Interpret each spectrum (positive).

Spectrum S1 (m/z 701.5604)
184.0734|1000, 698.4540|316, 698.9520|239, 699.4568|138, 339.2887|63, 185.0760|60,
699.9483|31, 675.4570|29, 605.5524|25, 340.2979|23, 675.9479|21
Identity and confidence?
Lipid: SM 34:2;O2 (C39H77N2O6P, [M+H]+). Eluted at 10.0 min.

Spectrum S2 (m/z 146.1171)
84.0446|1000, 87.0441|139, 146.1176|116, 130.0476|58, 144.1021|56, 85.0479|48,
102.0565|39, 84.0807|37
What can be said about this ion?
The ion is C7H16NO2+. Eluted at 0.3 min.
Peak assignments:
- 146.1176 = C7H16NO2+ (precursor)
- 87.0441 = C4H7O2+ loss of C3H9N
- 84.0446 = C4H6NO+ loss of C3H10O

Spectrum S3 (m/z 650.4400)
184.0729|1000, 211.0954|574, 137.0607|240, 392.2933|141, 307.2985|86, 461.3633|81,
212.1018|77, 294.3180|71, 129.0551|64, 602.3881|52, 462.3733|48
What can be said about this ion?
Ion C33H65NO9P+, likely [M+H]+ of C33H64NO9P; structure open. Class: Glycerophospholipids. Eluted at 8.1 min.
Peak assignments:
- 392.2933 = C20H43NO4P+
- 307.2985 = C21H39O+
- 211.0954 = C11H15O4+
- 137.0607 = C8H9O2+
- 129.0551 = C6H9O3+

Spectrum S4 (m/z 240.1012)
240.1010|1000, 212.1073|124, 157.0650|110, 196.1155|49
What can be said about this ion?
The ion is C15H14NO2+. Eluted at 0.5 min.
Peak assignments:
- 240.1010 = C15H14NO2+ (precursor)
- 212.1073 = C14H14NO+ loss of CO
- 157.0650 = C11H9O+ loss of C4H5NO

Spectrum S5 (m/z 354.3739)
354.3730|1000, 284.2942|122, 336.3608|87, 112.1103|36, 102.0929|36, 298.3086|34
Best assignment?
Ion C23H48NO+, likely [M+H]+ of C23H47NO; structure open. Eluted at 11.0 min.
Peak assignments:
- 354.3730 = C23H48NO+ (precursor)
- 336.3608 = C23H46N+ loss of H2O
- 298.3086 = C19H40NO+ loss of C4H8
- 284.2942 = C18H38NO+ loss of C5H10
- 112.1103 = C7H14N+

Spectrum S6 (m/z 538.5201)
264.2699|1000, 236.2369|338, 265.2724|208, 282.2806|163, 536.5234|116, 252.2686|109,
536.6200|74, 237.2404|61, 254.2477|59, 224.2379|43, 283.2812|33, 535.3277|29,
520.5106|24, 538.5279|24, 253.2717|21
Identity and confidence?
Cer 34:1;O2, C34H67NO3, [M+H]+; ceramide by its class-specific fragments. Eluted at 11.4 min.
Peak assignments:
- 282.2806 = C18H36NO+
- 264.2699 = C18H34N+
- 254.2477 = C16H32NO+
- 252.2686 = C17H34N+
- 236.2369 = C16H30N+
- 224.2379 = C15H30N+

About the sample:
Source given for the study: food metagenome
MS platform: maXis
Study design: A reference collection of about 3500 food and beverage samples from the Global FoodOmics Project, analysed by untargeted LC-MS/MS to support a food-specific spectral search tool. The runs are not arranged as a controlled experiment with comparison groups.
Material: food and beverage
Method: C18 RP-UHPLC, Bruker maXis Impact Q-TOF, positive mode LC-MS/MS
Extract: ethanol
Study: Global Foodomics dataset 3500
Tags: food
Accession: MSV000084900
